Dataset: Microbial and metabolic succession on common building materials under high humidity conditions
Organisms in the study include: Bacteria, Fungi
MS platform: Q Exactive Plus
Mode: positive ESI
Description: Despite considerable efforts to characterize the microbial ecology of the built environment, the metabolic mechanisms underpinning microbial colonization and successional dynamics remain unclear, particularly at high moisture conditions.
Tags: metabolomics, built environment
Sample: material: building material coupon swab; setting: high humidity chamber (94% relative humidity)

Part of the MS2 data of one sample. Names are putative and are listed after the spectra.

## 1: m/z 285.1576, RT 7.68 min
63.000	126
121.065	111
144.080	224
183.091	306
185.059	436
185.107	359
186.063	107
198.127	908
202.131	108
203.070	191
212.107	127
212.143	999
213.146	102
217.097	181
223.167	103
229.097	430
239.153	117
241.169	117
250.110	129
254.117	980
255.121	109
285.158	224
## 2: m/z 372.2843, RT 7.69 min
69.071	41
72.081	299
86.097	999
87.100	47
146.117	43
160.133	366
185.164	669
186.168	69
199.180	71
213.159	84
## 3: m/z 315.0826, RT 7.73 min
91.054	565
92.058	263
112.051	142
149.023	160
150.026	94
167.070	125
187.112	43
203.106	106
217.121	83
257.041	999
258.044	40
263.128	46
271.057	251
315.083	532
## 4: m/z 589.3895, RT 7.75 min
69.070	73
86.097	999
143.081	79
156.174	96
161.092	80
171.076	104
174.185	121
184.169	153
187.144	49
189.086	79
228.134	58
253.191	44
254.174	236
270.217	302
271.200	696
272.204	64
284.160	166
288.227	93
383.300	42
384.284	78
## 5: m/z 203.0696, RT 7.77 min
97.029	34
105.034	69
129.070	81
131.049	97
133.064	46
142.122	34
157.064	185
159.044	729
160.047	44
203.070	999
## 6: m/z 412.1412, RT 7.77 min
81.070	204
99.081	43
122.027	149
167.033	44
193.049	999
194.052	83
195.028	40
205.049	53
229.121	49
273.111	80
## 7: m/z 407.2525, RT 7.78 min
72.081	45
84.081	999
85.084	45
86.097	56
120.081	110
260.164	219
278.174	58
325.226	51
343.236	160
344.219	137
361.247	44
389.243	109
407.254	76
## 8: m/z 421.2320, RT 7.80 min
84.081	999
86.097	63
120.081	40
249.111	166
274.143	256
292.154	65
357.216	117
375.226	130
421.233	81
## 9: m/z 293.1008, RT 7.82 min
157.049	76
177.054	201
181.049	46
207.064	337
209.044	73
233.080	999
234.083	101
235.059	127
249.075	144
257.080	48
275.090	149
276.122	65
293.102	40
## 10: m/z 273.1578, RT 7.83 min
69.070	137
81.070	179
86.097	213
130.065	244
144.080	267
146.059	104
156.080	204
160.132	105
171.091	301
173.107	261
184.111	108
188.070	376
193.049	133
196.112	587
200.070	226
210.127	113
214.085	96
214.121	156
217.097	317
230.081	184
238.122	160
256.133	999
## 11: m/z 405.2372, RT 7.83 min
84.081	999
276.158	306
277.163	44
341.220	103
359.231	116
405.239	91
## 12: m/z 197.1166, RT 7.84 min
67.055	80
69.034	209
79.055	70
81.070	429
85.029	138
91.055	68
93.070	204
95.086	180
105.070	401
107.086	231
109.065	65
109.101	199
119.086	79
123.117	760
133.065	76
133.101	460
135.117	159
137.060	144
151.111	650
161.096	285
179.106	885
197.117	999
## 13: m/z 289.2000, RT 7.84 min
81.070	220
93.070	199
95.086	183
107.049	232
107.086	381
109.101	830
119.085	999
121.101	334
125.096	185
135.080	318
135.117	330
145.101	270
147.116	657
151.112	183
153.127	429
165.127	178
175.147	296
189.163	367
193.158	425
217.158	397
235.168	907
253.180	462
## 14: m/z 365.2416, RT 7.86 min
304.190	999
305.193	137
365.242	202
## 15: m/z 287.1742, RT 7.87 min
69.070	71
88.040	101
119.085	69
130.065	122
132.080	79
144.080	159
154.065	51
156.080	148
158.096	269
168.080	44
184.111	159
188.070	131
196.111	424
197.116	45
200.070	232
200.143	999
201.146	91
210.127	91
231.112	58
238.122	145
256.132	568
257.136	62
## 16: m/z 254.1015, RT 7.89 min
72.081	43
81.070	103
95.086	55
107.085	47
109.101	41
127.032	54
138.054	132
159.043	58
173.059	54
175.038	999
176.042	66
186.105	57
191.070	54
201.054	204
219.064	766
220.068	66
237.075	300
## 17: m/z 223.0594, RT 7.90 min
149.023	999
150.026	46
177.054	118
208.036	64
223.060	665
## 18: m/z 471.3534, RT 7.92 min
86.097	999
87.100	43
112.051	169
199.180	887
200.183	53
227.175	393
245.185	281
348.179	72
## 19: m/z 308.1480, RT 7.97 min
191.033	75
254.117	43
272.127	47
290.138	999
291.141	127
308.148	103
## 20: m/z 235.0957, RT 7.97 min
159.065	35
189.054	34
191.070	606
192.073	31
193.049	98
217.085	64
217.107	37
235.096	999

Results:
1 (285.1576): Likely formula C17H20N2O2 ([M+H]+, ion C17H21N2O2+).
Chance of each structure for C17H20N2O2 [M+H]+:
  Penipaline A, CC(C)=CCc1cccc2c3c([nH]c12)CNC(C(=O)O)C3, p=36%
  CC(C)=CC1c2cccc3[nH]cc(c23)CC(C(=O)O)N1C (in silico), p=4%
  none of these, p=60%
Assigned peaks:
  121.065: C8H9O+
  144.080: C10H10N+
  183.091: C12H11N2+
  185.059: C12H9O2+
  185.107: C12H13N2+
  198.127: C14H16N+
  212.107: C14H14NO+
  212.143: C15H18N+
  217.097: C12H13N2O2+
  229.097: C13H13N2O2+
  239.153: C16H19N2+
  241.169: C16H21N2+
  254.117: C16H16NO2+
  285.158: C17H21N2O2+ precursor
2 (372.2843): Likely formula C19H37N3O4 ([M+H]+, ion C19H38N3O4+). Likely class: Polypeptides.
Assigned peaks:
  69.071: C5H9+
  72.081: C4H10N+
  86.097: C5H12N+
  146.117: C7H16NO2+
  160.133: C8H18NO2+
  185.164: C10H21N2O+
  199.180: C11H23N2O+
  213.159: C11H21N2O2+
3 (315.0826): Likely formula C15H16O6 ([M+Na]+, ion C15H16NaO6+).
Assigned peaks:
  91.054: C7H7+
  149.023: C8H5O3+
  167.070: C9H11O3+
  187.112: C13H15O+
  203.106: C13H15O2+
  257.041: C12H10NaO5+
  271.057: C13H12NaO5+
  315.083: C15H16NaO6+ precursor
4 (589.3895): Likely formula C27H52N6O8 ([M+H]+, ion C27H53N6O8+).
Assigned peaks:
  69.070: C5H9+
  86.097: C5H12N+
  143.081: C6H11N2O2+
  156.174: C10H22N+
  161.092: C6H13N2O3+
  171.076: C7H11N2O3+
  174.185: C10H24NO+
  184.169: C11H22NO+
  187.144: C9H19N2O2+
  189.086: C7H13N2O4+
  228.134: C10H18N3O3+
  253.191: C14H25N2O2+
  254.174: C14H24NO3+
  270.217: C14H28N3O2+
  284.160: C13H22N3O4+
  288.227: C14H30N3O3+
  383.300: C20H39N4O3+
5 (203.0696): Ion formula C12H11O3+; adduct and structure open.
Assigned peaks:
  97.029: C5H5O2+
  105.034: C7H5O+
  129.070: C10H9+
  131.049: C9H7O+
  133.064: C9H9O+
  157.064: C11H9O+
  159.044: C10H7O2+
  203.070: C12H11O3+ precursor
6 (412.1412): Likely formula C19H25NO7S ([M+H]+, ion C19H26NO7S+). Likely class: Macrolides and analogues.
Chance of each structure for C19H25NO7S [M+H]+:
  CC1CCCC(SCC(N)C(=O)O)CC(=O)Cc2cc(O)cc(O)c2C(=O)O1 (in silico), p=5%
  CC1CCCC(SCC(N)C(=O)O)CC(=O)c2c(O)cc(O)cc2CC(=O)O1 (in silico), p=5%
  none of these, p=90%
Assigned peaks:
  81.070: C6H9+
  99.081: C6H11O+
  122.027: C3H8NO2S+
  167.033: C8H7O4+
  193.049: C10H9O4+
  195.028: C9H7O5+
  205.049: C11H9O4+
  229.121: C15H17O2+
  273.111: C16H17O4+
7 (407.2525): Likely formula C22H34N2O5 ([M+H]+, ion C22H35N2O5+).
Assigned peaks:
  72.081: C4H10N+
  84.081: C5H10N+
  86.097: C5H12N+
  120.081: C8H10N+
  260.164: C16H22NO2+
  278.174: C16H24NO3+
  325.226: C21H29N2O+
  343.236: C21H31N2O2+
  361.247: C21H33N2O3+
  389.243: C22H33N2O4+
  407.254: C22H35N2O5+ precursor
8 (421.2320): Likely formula C22H32N2O6 ([M+H]+, ion C22H33N2O6+).
Assigned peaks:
  84.081: C5H10N+
  86.097: C5H12N+
  120.081: C8H10N+
  249.111: C14H17O4+
  274.143: C16H20NO3+
  292.154: C16H22NO4+
  357.216: C21H29N2O3+
  375.226: C21H31N2O4+
  421.233: C22H33N2O6+ precursor
9 (293.1008): Likely formula C15H16O6 ([M+H]+, ion C15H17O6+).
Assigned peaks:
  157.049: C7H9O4+
  177.054: C10H9O3+
  181.049: C9H9O4+
  207.064: C11H11O4+
  209.044: C10H9O5+
  233.080: C13H13O4+
  235.059: C12H11O5+
  249.075: C13H13O5+
  257.080: C15H13O4+
  275.090: C15H15O5+
  293.102: C15H17O6+ precursor
10 (273.1578): Likely formula C16H20N2O2 ([M+H]+, ion C16H21N2O2+).
Chance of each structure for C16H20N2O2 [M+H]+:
  CC(C)=CCc1cccc2[nH]cc(CC(N)C(=O)O)c12, p=35%
  7-(3-methylbut-2-enyl)-tryptophan, CC(C)=CCc1cccc2c(CC(N)C(=O)O)c[nH]c12, p=11%
  CC(C)=CCc1[nH]c2ccccc2c1CC(N)C(=O)O, p=4%
  none of these, p=50%
Assigned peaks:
  69.070: C5H9+
  81.070: C6H9+
  86.097: C5H12N+
  130.065: C9H8N+
  144.080: C10H10N+
  146.059: C9H8NO+
  156.080: C11H10N+
  171.091: C11H11N2+
  173.107: C11H13N2+
  184.111: C13H14N+
  188.070: C11H10NO2+
  196.112: C14H14N+
  200.070: C12H10NO2+
  210.127: C15H16N+
  214.085: C13H12NO2+
  217.097: C12H13N2O2+
  238.122: C16H16NO+
  256.133: C16H18NO2+
11 (405.2372): Tentative composition C22H33N2O5+. Likely class: Carboxylic acids and derivatives.
Assigned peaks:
  84.081: C5H10N+
  276.158: C16H22NO3+
  341.220: C18H31NO5+•
  359.231: C21H31N2O3+
  405.239: C22H33N2O5+ precursor
12 (197.1166): Likely formula C11H16O3 ([M+H]+, ion C11H17O3+).
Assigned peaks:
  67.055: C5H7+
  69.034: C4H5O+
  79.055: C6H7+
  81.070: C6H9+
  85.029: C4H5O2+
  91.055: C7H7+
  93.070: C7H9+
  95.086: C7H11+
  105.070: C8H9+
  107.086: C8H11+
  109.065: C7H9O+
  109.101: C8H13+
  119.086: C9H11+
  123.117: C9H15+
  133.065: C9H9O+
  133.101: C10H13+
  135.117: C10H15+
  137.060: C8H9O2+
  151.111: C10H15O+
  161.096: C11H13O+
  179.106: C11H15O2+
  197.117: C11H17O3+ precursor
13 (289.2000): Likely formula C15H28O5 ([M+H]+, ion C15H29O5+).
Assigned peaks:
  81.070: C6H9+
  93.070: C7H9+
  95.086: C7H11+
  107.049: C7H7O+
  107.086: C8H11+
  109.101: C8H13+
  119.085: C9H11+
  121.101: C9H13+
  125.096: C8H13O+
  135.080: C9H11O+
  135.117: C10H15+
  145.101: C11H13+
  147.116: C11H15+
  151.112: C10H15O+
  153.127: C10H17O+
  175.147: C13H19+
  189.163: C14H21+
  193.158: C13H21O+
  217.158: C15H21O+
  235.168: C15H23O2+
  253.180: C15H25O3+
14 (365.2416): Likely formula C20H32N2O4 ([M+H]+, ion C20H33N2O4+).
Assigned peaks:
  304.190: C18H26NO3+
  365.242: C20H33N2O4+ precursor
15 (287.1742): Likely formula C17H22N2O2 ([M+H]+, ion C17H23N2O2+).
Chance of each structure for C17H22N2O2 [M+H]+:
  CNC(Cc1c[nH]c2cccc(CC=C(C)C)c12)C(=O)O, p=27%
  CC(C)=CCC12CC(C(=O)O)N(C)C1Nc1ccccc12 (in silico), p=5%
  none of these, p=68%
Assigned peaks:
  69.070: C5H9+
  88.040: C3H6NO2+
  119.085: C9H11+
  130.065: C9H8N+
  132.080: C9H10N+
  144.080: C10H10N+
  154.065: C11H8N+
  156.080: C11H10N+
  158.096: C11H12N+
  168.080: C12H10N+
  184.111: C13H14N+
  188.070: C11H10NO2+
  196.111: C14H14N+
  200.070: C12H10NO2+
  200.143: C14H18N+
  210.127: C15H16N+
  231.112: C13H15N2O2+
  238.122: C16H16NO+
  256.132: C16H18NO2+
16 (254.1015): Ion formula C12H16NO5+; adduct and structure open.
Assigned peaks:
  81.070: C6H9+
  95.086: C7H11+
  107.085: C8H11+
  109.101: C8H13+
  159.043: C10H7O2+
  173.059: C11H9O2+
  175.038: C10H7O3+
  191.070: C11H11O3+
  201.054: C12H9O3+
  219.064: C12H11O4+
  237.075: C12H13O5+
17 (223.0594): Likely formula C11H10O5 ([M+H]+, ion C11H11O5+).
Chance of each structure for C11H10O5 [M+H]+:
  ethyl 2-(1,3-benzodioxol-5-yl)-2-oxoacetate, CCOC(=O)C(=O)c1ccc2c(c1)OCO2, p=5%
  2-(2-oxopropoxycarbonyl)benzoic acid, CC(=O)COC(=O)c1ccccc1C(=O)O, p=4%
  2-(oxiran-2-ylmethoxycarbonyl)benzoic acid, O=C(O)c1ccccc1C(=O)OCC1CO1, p=3%
  none of these, p=88%
Assigned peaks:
  149.023: C8H5O3+
  177.054: C10H9O3+
  223.060: C11H11O5+ precursor
18 (471.3534): Likely formula C24H46N4O5 ([M+H]+, ion C24H47N4O5+).
Assigned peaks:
  86.097: C5H12N+
  112.051: C4H6N3O+
  199.180: C11H23N2O+
  227.175: C12H23N2O2+
  245.185: C12H25N2O3+
19 (308.1480): Likely formula C16H21NO5 ([M+H]+, ion C16H22NO5+).
Assigned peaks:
  191.033: C10H7O4+
  254.117: C16H16NO2+
  272.127: C16H18NO3+
  290.138: C16H20NO4+
  308.148: C16H22NO5+ precursor
20 (235.0957): Ion formula C13H15O4+; adduct and structure open.
Assigned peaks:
  159.065: C7H11O4+
  189.054: C11H9O3+
  191.070: C11H11O3+
  193.049: C10H9O4+
  217.085: C13H13O3+
  235.096: C13H15O4+ precursor
